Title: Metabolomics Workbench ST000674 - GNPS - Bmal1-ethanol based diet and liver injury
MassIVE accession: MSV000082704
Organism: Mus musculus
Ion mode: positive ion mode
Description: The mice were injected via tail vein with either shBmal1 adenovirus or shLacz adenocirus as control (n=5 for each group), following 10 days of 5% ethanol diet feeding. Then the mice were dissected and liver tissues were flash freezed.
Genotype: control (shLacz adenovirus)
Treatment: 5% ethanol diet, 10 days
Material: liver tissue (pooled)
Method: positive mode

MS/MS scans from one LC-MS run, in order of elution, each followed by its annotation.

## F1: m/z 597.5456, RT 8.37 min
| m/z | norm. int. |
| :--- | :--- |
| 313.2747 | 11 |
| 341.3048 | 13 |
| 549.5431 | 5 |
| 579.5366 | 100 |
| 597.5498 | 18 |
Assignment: Ion C37H73O5+, likely [M+H]+ of C37H72O5; structure open. Class: Glycerolipids.
Assigned peaks: 313.2747 C19H37O3+ | 341.3048 C21H41O3+ | 579.5366 C37H71O4+ loss of H2O | 597.5498 C37H73O5+ precursor

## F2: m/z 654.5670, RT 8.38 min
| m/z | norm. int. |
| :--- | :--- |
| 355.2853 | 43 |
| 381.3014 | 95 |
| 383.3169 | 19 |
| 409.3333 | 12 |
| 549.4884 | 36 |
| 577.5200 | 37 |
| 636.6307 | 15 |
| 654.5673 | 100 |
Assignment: Ion C39H76NO6+, likely [M+NH4]+ of C39H72O6; structure open. Class: Glycerolipids.
Assigned peaks: 355.2853 C21H39O4+ | 381.3014 C23H41O4+ | 383.3169 C23H43O4+ | 409.3333 C25H45O4+ | 549.4884 C35H65O4+ | 577.5200 C37H69O4+ loss of C2H7NO2 | 654.5673 C39H76NO6+ precursor

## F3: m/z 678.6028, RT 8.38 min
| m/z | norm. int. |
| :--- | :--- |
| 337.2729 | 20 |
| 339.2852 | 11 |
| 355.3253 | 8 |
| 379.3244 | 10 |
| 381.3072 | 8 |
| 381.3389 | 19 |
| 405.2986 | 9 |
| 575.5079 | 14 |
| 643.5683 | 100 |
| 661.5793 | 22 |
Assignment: DG 39:3, C42H76O5, [M+NH4]+; diacylglycerol by its class-specific fragments.
Assigned peaks: 337.2729 C21H37O3+ | 381.3389 C24H45O3+ | 643.5683 C42H75O4+ loss of H2O + NH3 | 661.5793 C42H77O5+ loss of NH3

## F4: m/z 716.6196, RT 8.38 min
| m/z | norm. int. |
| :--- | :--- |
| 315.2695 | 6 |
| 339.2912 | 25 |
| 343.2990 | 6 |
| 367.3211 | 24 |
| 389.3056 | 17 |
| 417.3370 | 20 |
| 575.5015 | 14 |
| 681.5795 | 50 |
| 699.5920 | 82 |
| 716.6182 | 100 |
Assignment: Fragments are those of a diacylglycerol. Mass fits DG 42:5, C45H78O5, as [M+NH4]+.
Assigned peaks: 315.2695 C22H35O+ | 339.2912 C21H39O3+ | 343.2990 C24H39O+ | 367.3211 C23H43O3+ | 389.3056 C25H41O3+ | 417.3370 C27H45O3+ | 575.5015 C37H67O4+ | 681.5795 C45H77O4+ loss of H2O + NH3 | 699.5920 C45H79O5+ loss of NH3 | 716.6182 C45H82NO5+ precursor

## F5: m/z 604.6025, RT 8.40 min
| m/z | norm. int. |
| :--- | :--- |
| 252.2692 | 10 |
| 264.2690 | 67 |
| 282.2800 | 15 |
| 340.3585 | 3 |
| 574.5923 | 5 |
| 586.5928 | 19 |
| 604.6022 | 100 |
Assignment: Ion formula C40H78NO2+; adduct and structure open. Class: Sphingolipids.
Assigned peaks: 252.2692 C17H34N+ | 264.2690 C18H34N+ | 282.2800 C18H36NO+ | 340.3585 C22H46NO+ | 574.5923 C39H76NO+ loss of CH2O | 586.5928 C40H76NO+ loss of H2O | 604.6022 C40H78NO2+ precursor

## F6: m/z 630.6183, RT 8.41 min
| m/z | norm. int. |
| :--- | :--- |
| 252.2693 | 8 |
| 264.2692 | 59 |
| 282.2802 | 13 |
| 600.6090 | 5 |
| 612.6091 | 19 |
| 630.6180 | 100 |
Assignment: Ion formula C42H80NO2+; adduct and structure open. Class: Sphingolipids.
Assigned peaks: 252.2693 C17H34N+ | 264.2692 C18H34N+ | 282.2802 C18H36NO+ | 600.6090 C41H78NO+ loss of CH2O | 612.6091 C42H78NO+ loss of H2O | 630.6180 C42H80NO2+ precursor

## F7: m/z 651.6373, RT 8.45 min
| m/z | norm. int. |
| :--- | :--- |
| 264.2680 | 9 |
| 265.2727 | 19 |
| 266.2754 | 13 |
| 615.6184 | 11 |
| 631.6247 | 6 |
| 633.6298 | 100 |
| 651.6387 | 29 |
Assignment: Ion C41H83N2O3+, likely [M+H]+ of C41H82N2O3; structure open.
Chance of each structure for C41H82N2O3 [M+H]+: CCCCCCCCCCCCCC=CC(O)C(CO)NC(=O)CCCCCCCCCCCCCCCCCCCCCCN (in silico), p=0.15 | CCCCCCCCCCCCCC=CC(O)C(CO)NC(=O)NCCCCCCCCCCCCCCCCCCCCCC (in silico), p=0.06 | other, p=0.79
Assigned peaks: 264.2680 C18H34N+ | 615.6184 C41H79N2O+ loss of 2 H2O | 633.6298 C41H81N2O2+ loss of H2O | 651.6387 C41H83N2O3+ precursor

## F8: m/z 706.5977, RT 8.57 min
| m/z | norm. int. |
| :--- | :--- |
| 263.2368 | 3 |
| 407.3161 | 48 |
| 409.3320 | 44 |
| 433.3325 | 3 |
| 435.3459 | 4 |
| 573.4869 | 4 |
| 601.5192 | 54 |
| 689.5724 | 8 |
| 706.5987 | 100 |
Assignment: Lipid: TG 40:3 (C43H76O6, [M+NH4]+).
Assigned peaks: 263.2368 C18H31O+ | 407.3161 C25H43O4+ | 409.3320 C25H45O4+ | 433.3325 C27H45O4+ | 435.3459 C27H47O4+ | 573.4869 C37H65O4+ | 601.5192 C39H69O4+ | 689.5724 C43H77O6+ loss of NH3 | 706.5987 C43H80NO6+ precursor

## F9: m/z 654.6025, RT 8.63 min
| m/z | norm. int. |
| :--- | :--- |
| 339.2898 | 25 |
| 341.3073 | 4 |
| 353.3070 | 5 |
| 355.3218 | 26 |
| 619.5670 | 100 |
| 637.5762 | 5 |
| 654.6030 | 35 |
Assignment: Head-group and chain ions give diacylglycerol: DG 18:1_19:0, C40H76O5, [M+NH4]+.
Assigned peaks: 339.2898 C21H39O3+ | 341.3073 C21H41O3+ | 353.3070 C22H41O3+ | 355.3218 C22H43O3+ | 619.5670 C40H75O4+ loss of H2O + NH3 | 637.5762 C40H77O5+ loss of NH3 | 654.6030 C40H80NO5+ precursor

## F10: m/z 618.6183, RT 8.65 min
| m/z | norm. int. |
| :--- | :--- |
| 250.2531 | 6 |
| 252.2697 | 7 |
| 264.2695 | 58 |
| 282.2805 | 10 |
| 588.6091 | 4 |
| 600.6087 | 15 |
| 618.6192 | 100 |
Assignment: Ion formula C41H80NO2+; adduct and structure open. Class: Sphingolipids.
Assigned peaks: 250.2531 C17H32N+ | 252.2697 C17H34N+ | 264.2695 C18H34N+ | 282.2805 C18H36NO+ | 588.6091 C40H78NO+ loss of CH2O | 600.6087 C41H78NO+ loss of H2O | 618.6192 C41H80NO2+ precursor

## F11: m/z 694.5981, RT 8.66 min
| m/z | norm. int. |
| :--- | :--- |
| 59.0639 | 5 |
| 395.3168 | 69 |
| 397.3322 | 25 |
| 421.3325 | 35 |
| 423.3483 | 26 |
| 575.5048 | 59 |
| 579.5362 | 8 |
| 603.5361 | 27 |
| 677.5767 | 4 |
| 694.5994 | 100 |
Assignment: Ion C42H80NO6+, likely [M+NH4]+ of C42H76O6; structure open. Class: Glycerolipids.
Assigned peaks: 395.3168 C24H43O4+ | 397.3322 C24H45O4+ | 421.3325 C26H45O4+ | 423.3483 C26H47O4+ | 575.5048 C37H67O4+ | 579.5362 C37H71O4+ | 603.5361 C39H71O4+ loss of C3H9NO2 | 677.5767 C42H77O6+ loss of NH3 | 694.5994 C42H80NO6+ precursor

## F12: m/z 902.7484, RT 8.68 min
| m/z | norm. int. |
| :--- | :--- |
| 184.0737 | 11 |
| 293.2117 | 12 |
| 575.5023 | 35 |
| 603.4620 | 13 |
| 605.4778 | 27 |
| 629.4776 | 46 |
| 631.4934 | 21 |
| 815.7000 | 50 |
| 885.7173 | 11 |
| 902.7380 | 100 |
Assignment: Ion formula C55H100NO8+; adduct and structure open. Class: Glycerolipids.
Assigned peaks: 184.0737 C9H12O4+• | 293.2117 C18H29O3+ | 575.5023 C37H67O4+ | 603.4620 C37H63O6+ | 605.4778 C37H65O6+ | 629.4776 C39H65O6+ | 631.4934 C39H67O6+ | 815.7000 C51H93NO6+• | 885.7173 C55H97O8+ loss of NH3 | 902.7380 C55H100NO8+ precursor

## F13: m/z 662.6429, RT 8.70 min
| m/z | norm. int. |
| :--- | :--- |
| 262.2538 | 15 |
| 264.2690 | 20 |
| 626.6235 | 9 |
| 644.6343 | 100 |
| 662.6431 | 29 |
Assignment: Ion C43H84NO3+, likely [M+H]+ of C43H83NO3; structure open.
Assigned peaks: 262.2538 C18H32N+ | 264.2690 C18H34N+ | 626.6235 C43H80NO+ loss of 2 H2O | 644.6343 C43H82NO2+ loss of H2O | 662.6431 C43H84NO3+ precursor

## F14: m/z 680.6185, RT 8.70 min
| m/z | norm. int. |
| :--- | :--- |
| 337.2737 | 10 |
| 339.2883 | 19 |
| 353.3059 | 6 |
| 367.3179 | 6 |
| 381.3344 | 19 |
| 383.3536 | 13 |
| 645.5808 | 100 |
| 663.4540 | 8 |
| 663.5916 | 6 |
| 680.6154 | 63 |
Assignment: Ion C42H82NO5+, likely [M+NH4]+ of C42H78O5; structure open. Class: Glycerolipids.
Assigned peaks: 337.2737 C21H37O3+ | 339.2883 C21H39O3+ | 353.3059 C22H41O3+ | 383.3536 C24H47O3+ | 645.5808 C42H77O4+ loss of H2O + NH3 | 663.5916 C42H79O5+ loss of NH3 | 680.6154 C42H82NO5+ precursor

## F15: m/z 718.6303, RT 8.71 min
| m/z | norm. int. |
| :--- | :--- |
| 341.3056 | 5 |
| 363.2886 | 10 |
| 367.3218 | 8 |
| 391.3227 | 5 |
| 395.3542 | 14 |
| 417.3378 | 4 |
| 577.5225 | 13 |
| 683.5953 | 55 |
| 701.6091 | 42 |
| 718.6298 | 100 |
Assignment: DG 42:4, C45H80O5, [M+NH4]+; diacylglycerol by its class-specific fragments.
Assigned peaks: 341.3056 C21H41O3+ | 363.2886 C23H39O3+ | 367.3218 C23H43O3+ | 391.3227 C25H43O3+ | 395.3542 C25H47O3+ | 417.3378 C27H45O3+ | 577.5225 C37H69O4+ | 683.5953 C45H79O4+ loss of H2O + NH3 | 701.6091 C45H81O5+ loss of NH3 | 718.6298 C45H84NO5+ precursor

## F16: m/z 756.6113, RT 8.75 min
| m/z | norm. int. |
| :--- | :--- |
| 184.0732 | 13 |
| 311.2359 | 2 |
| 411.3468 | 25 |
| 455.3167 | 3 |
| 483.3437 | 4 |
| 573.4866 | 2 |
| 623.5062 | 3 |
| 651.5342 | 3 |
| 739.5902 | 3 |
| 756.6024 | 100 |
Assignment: triacylglycerol; TG 44:6; C47H78O6; [M+NH4]+.
Assigned peaks: 311.2359 C22H31O+ | 411.3468 C25H47O4+ | 455.3167 C29H43O4+ | 573.4866 C37H65O4+ | 623.5062 C41H67O4+ | 651.5342 C43H71O4+ | 739.5902 C47H79O6+ loss of NH3

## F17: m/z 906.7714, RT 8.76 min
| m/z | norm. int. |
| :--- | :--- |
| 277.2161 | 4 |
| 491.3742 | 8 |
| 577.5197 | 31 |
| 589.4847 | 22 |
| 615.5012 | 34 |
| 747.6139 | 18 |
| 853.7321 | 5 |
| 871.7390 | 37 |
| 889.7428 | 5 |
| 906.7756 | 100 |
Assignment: Best ion formula, uncertain: C55H104NO8+.
Assigned peaks: 277.2161 C18H29O2+ | 491.3742 C30H51O5+ | 577.5197 C37H69O4+ | 589.4847 C37H65O5+ | 747.6139 C46H83O7+ | 853.7321 C55H97O6+ loss of 2 H2O + NH3 | 871.7390 C55H99O7+ loss of H2O + NH3 | 906.7756 C55H104NO8+ precursor

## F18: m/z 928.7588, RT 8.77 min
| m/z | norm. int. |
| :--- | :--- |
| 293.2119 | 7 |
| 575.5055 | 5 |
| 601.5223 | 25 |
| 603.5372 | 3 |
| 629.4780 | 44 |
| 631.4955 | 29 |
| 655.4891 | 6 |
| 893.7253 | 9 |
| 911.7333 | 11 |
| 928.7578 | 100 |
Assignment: Ion formula C55H103NNaO8+; adduct and structure open. Another ion of the same compound would help confirm this.
Assigned peaks: 293.2119 C18H29O3+ | 601.5223 C39H69O4+ | 629.4780 C37H66NaO6+ | 655.4891 C39H68NaO6+ | 911.7333 C55H100NaO8+ loss of NH3 | 928.7578 C55H103NNaO8+ precursor

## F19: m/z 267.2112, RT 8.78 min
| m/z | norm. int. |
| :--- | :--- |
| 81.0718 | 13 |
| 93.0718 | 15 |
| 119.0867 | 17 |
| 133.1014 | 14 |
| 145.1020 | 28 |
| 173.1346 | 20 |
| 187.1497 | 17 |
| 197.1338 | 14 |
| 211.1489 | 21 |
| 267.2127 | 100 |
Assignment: Ion formula C20H27+; adduct and structure open.
Assigned peaks: 119.0867 C9H11+ | 133.1014 C10H13+ | 145.1020 C11H13+ | 187.1497 C14H19+ loss of C6H8 | 197.1338 C15H17+ loss of C5H10 | 211.1489 C16H19+ loss of C4H8 | 267.2127 C20H27+ precursor

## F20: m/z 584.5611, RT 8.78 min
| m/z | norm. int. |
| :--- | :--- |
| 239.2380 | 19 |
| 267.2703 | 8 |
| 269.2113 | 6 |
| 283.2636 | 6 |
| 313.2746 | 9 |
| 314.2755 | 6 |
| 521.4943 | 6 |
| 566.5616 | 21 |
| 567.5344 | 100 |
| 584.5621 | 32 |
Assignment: Ion C36H74NO4+, likely [M+NH4]+ of C36H70O4; structure open. Class: Fatty Acyls.
Assigned peaks: 239.2380 C16H31O+ | 267.2703 C18H35O+ | 269.2113 C16H29O3+ | 283.2636 C18H35O2+ | 313.2746 C19H37O3+ | 521.4943 C34H65O3+ loss of C2H9NO | 567.5344 C36H71O4+ loss of NH3 | 584.5621 C36H74NO4+ precursor

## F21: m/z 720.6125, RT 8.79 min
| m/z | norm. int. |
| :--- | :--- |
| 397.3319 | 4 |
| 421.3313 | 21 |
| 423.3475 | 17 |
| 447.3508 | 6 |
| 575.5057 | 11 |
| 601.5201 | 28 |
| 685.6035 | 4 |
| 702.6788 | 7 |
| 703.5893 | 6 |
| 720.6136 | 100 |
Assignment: Lipid: TG 41:3 (C44H78O6, [M+NH4]+).
Assigned peaks: 397.3319 C24H45O4+ | 421.3313 C26H45O4+ | 423.3475 C26H47O4+ | 447.3508 C28H47O4+ | 575.5057 C37H67O4+ | 601.5201 C39H69O4+ | 685.6035 C44H79NO4+• | 703.5893 C44H79O6+ loss of NH3 | 720.6136 C44H82NO6+ precursor

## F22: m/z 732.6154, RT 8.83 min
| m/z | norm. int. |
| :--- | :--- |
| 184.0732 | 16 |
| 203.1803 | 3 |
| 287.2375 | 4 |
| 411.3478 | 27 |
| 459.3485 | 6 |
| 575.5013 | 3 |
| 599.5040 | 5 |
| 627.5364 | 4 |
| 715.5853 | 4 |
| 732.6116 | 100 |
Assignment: [M+NH4]+ of TG 42:4, C45H78O6 (rule-based lipid annotation).
Assigned peaks: 203.1803 C15H23+ | 287.2375 C20H31O+ | 411.3478 C25H47O4+ | 459.3485 C29H47O4+ | 575.5013 C37H67O4+ | 599.5040 C39H67O4+ | 627.5364 C41H71O4+ | 715.5853 C45H79O6+ loss of NH3 | 732.6116 C45H82NO6+ precursor

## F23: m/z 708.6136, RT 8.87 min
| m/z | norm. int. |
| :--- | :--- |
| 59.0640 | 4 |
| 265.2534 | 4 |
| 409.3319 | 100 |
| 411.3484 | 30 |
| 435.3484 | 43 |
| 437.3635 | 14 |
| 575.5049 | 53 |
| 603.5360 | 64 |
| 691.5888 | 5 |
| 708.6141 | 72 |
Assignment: Lipid: TG 40:2 (C43H78O6, [M+NH4]+).
Assigned peaks: 265.2534 C18H33O+ | 409.3319 C25H45O4+ | 411.3484 C25H47O4+ | 435.3484 C27H47O4+ | 437.3635 C27H49O4+ | 575.5049 C37H67O4+ | 603.5360 C39H71O4+ | 691.5888 C43H79O6+ loss of NH3 | 708.6141 C43H82NO6+ precursor

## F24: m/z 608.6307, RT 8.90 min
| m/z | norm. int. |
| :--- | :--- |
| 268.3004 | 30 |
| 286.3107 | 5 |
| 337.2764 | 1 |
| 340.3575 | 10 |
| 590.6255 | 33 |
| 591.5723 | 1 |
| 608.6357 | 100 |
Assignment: Ion C40H82NO2+, likely [M+H]+ of C40H81NO2; structure open. Class: Fatty Acyls.
Chance of each structure for C40H81NO2 [M+H]+: N-[(2S,3R)-3-hydroxyoctadecan-2-yl]docosanamide, CCCCCCCCCCCCCCCCCCCCCC(=O)NC(C)C(O)CCCCCCCCCCCCCCC, p=0.30 | CCCCCCCCCCCCCCCCCCCCCC(=O)NC(CO)CCCCCCCCCCCCCCCC (in silico), p=0.05 | other, p=0.65
Assigned peaks: 268.3004 C18H38N+ | 286.3107 C18H40NO+ | 340.3575 C22H46NO+ | 590.6255 C40H80NO+ loss of H2O | 608.6357 C40H82NO2+ precursor

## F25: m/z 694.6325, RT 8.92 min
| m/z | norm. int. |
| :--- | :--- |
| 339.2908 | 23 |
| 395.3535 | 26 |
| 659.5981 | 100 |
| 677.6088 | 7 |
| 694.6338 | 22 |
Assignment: diacylglycerol; DG 18:1_22:1; C43H80O5; [M+NH4]+.
Assigned peaks: 339.2908 C21H39O3+ | 395.3535 C25H47O3+ | 659.5981 C43H79O4+ loss of H2O + NH3 | 677.6088 C43H81O5+ loss of NH3 | 694.6338 C43H84NO5+ precursor

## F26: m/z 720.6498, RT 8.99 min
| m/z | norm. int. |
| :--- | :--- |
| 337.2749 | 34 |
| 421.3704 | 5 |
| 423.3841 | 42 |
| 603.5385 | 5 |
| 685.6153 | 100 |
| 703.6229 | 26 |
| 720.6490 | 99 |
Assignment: diacylglycerol; DG 18:2_24:1; C45H82O5; [M+NH4]+.
Assigned peaks: 337.2749 C21H37O3+ | 421.3704 C27H49O3+ | 423.3841 C27H51O3+ | 685.6153 C45H81O4+ loss of H2O + NH3 | 703.6229 C45H83O5+ loss of NH3 | 720.6490 C45H86NO5+ precursor

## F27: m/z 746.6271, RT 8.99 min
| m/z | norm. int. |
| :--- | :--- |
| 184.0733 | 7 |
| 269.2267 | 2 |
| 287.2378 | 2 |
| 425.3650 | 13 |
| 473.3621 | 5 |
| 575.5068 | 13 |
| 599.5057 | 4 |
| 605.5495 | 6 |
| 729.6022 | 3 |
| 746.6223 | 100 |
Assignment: [M+NH4]+ of TG 43:4, C46H80O6 (rule-based lipid annotation). Only the total of carbons and double bonds is known.
Assigned peaks: 269.2267 C20H29+ | 287.2378 C20H31O+ | 425.3650 C26H49O4+ | 473.3621 C30H49O4+ | 575.5068 C37H67O4+ | 599.5057 C39H67O4+ | 605.5495 C39H73O4+ | 729.6022 C46H81O6+ loss of NH3 | 746.6223 C46H84NO6+ precursor

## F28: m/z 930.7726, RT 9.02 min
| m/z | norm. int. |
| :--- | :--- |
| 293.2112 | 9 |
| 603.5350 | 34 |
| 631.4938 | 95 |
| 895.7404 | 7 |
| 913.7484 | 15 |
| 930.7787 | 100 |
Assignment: Best ion formula, uncertain: C57H104NO8+.
Assigned peaks: 293.2112 C18H29O3+ | 603.5350 C39H71O4+ | 631.4938 C39H67O6+ | 895.7404 C57H99O7+ loss of H2O + NH3 | 913.7484 C57H101O8+ loss of NH3 | 930.7787 C57H104NO8+ precursor

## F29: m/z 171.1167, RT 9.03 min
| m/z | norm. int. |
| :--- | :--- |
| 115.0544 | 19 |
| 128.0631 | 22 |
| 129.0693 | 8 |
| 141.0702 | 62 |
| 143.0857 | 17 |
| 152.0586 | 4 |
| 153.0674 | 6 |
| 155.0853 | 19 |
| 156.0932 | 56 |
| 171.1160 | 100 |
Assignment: Ion formula C13H15+; adduct and structure open.
Assigned peaks: 115.0544 C9H7+ loss of C4H8 | 128.0631 C10H8+• | 141.0702 C11H9+ loss of C2H6 | 143.0857 C11H11+ loss of C2H4 | 155.0853 C12H11+ loss of CH4 | 156.0932 C12H12+• | 171.1160 C13H15+ precursor

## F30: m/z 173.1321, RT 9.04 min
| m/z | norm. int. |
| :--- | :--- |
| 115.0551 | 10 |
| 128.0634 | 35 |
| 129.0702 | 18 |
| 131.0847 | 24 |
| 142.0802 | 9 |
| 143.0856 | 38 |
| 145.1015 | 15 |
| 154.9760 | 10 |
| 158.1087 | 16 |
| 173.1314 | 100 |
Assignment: Ion formula C13H17+; adduct and structure open.
Assigned peaks: 115.0551 C9H7+ loss of C4H10 | 129.0702 C10H9+ loss of C3H8 | 143.0856 C11H11+ loss of C2H6 | 145.1015 C11H13+ loss of C2H4 | 158.1087 C12H14+• | 173.1314 C13H17+ precursor

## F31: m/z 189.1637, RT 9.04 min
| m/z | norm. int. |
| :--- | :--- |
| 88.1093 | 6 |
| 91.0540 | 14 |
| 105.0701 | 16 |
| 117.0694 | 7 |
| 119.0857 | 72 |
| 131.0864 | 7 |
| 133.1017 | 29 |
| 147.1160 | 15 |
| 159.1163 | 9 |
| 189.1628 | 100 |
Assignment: Ion formula C14H21+; adduct and structure open.
Assigned peaks: 91.0540 C7H7+ loss of C7H14 | 105.0701 C8H9+ loss of C6H12 | 117.0694 C9H9+ loss of C5H12 | 119.0857 C9H11+ loss of C5H10 | 131.0864 C10H11+ loss of C4H10 | 133.1017 C10H13+ loss of C4H8 | 159.1163 C12H15+ loss of C2H6 | 189.1628 C14H21+ precursor

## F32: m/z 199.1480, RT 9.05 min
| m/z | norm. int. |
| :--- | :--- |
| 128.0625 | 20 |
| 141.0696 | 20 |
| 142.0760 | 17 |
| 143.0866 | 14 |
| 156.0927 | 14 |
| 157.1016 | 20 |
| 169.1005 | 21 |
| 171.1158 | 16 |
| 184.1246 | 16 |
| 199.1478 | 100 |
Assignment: Ion formula C15H19+; adduct and structure open.
Assigned peaks: 128.0625 C10H8+• | 141.0696 C11H9+ loss of C4H10 | 143.0866 C11H11+ loss of C4H8 | 156.0927 C12H12+• | 157.1016 C12H13+ loss of C3H6 | 169.1005 C13H13+ loss of C2H6 | 184.1246 C14H16+• | 199.1478 C15H19+ precursor

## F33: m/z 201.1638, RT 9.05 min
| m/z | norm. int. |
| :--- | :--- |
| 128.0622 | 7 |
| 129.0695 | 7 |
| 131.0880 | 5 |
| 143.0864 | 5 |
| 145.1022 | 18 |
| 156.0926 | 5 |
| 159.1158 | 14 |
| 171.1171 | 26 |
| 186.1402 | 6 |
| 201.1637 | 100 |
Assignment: Ion formula C15H21+; adduct and structure open.
Assigned peaks: 129.0695 C10H9+ loss of C5H12 | 143.0864 C11H11+ loss of C4H10 | 145.1022 C11H13+ loss of C4H8 | 171.1171 C13H15+ loss of C2H6 | 186.1402 C14H18+• | 201.1637 C15H21+ precursor

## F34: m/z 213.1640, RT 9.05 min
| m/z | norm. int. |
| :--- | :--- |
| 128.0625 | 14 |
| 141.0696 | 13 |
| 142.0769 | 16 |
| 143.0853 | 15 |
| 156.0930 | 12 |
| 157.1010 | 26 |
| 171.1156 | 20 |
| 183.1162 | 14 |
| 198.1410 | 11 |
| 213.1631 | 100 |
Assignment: Ion formula C16H21+; adduct and structure open.
Assigned peaks: 128.0625 C10H8+• | 141.0696 C11H9+ loss of C5H12 | 143.0853 C11H11+ loss of C5H10 | 156.0930 C12H12+• | 157.1010 C12H13+ loss of C4H8 | 183.1162 C14H15+ loss of C2H6 | 198.1410 C15H18+• | 213.1631 C16H21+ precursor

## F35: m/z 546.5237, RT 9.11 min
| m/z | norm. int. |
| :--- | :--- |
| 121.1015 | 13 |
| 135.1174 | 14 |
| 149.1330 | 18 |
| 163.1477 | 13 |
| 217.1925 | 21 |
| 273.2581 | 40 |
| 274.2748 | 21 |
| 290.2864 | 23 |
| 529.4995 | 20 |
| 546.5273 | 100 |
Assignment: Ion formula C36H68NO2+; adduct and structure open.
Assigned peaks: 121.1015 C9H13+ | 135.1174 C10H15+ | 149.1330 C11H17+ | 163.1477 C12H19+ | 273.2581 C20H33+ | 274.2748 C16H36NO2+ | 290.2864 C20H36N+ | 529.4995 C36H65O2+ loss of NH3 | 546.5273 C36H68NO2+ precursor

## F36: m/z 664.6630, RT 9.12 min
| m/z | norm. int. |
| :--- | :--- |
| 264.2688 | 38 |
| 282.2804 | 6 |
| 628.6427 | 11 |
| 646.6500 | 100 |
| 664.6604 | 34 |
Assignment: Level 3: Cer 18:1;O2/25:0 | C43H85NO3 | [M+H]+.
Assigned peaks: 264.2688 C18H34N+ | 282.2804 C18H36NO+ | 628.6427 C43H82NO+ loss of 2 H2O | 646.6500 C43H84NO2+ loss of H2O | 664.6604 C43H86NO3+ precursor

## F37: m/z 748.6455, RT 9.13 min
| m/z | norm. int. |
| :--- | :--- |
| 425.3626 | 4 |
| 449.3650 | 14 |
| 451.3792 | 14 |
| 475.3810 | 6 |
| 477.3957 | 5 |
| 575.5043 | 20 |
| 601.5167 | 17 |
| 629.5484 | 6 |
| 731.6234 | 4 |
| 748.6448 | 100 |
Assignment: Level 3: TG 43:3 | C46H82O6 | [M+NH4]+.
Assigned peaks: 425.3626 C26H49O4+ | 449.3650 C28H49O4+ | 451.3792 C28H51O4+ | 475.3810 C30H51O4+ | 477.3957 C30H53O4+ | 575.5043 C37H67O4+ | 601.5167 C39H69O4+ | 629.5484 C41H73O4+ | 731.6234 C46H83O6+ loss of NH3 | 748.6448 C46H86NO6+ precursor

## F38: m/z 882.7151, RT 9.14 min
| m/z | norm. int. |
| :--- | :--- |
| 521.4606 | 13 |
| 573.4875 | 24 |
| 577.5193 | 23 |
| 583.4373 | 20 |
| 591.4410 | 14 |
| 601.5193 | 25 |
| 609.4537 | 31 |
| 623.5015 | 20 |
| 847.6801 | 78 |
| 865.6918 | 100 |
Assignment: Ion formula C53H97NNaO7+; adduct and structure open. Another ion of the same compound would help confirm this.
Assigned peaks: 521.4606 C33H61O4+ | 583.4373 C35H60NaO5+ | 609.4537 C37H62NaO5+ | 623.5015 C39H68NaO4+ | 865.6918 C53H94NaO7+ loss of NH3
